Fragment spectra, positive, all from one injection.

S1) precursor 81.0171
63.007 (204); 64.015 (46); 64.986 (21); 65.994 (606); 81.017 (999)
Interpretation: No annotation. tR 21.7 min.

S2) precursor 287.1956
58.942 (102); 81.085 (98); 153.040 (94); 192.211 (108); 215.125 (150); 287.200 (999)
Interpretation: Unassigned. tR 21.8 min.

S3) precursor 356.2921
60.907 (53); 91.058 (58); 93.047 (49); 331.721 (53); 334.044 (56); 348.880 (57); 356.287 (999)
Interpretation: Not annotated. tR 22.0 min.

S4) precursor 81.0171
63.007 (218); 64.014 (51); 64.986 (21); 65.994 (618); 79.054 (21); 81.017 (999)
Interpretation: No annotation. tR 22.0 min.

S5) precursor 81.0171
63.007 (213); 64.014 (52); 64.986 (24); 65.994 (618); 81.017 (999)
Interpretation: No annotation. tR 22.2 min.

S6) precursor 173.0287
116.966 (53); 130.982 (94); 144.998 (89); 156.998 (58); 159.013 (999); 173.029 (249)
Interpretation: Not annotated. tR 22.2 min.

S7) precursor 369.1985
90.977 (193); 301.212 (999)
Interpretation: Not annotated. tR 22.3 min.

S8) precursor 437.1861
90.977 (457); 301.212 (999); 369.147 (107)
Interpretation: Unknown. tR 22.3 min.

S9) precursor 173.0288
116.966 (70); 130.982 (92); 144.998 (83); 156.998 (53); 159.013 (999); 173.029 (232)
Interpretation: Unknown. tR 22.4 min.

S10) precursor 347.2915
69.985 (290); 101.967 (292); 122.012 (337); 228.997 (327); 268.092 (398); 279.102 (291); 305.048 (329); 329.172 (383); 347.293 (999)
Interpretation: Unassigned. tR 22.4 min.

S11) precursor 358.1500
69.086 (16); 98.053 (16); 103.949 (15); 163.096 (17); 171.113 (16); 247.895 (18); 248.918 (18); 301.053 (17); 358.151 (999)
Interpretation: No confident match or formula. tR 22.7 min.

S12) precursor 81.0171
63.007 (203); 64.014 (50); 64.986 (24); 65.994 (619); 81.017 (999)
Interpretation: Unassigned. tR 22.8 min.

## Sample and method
Acquired on: Q Exactive HF
Material: river surface water
Setting: river, Luxembourg monitoring
Method: LC-HRMS Q Exactive HF, positive mode
Extract: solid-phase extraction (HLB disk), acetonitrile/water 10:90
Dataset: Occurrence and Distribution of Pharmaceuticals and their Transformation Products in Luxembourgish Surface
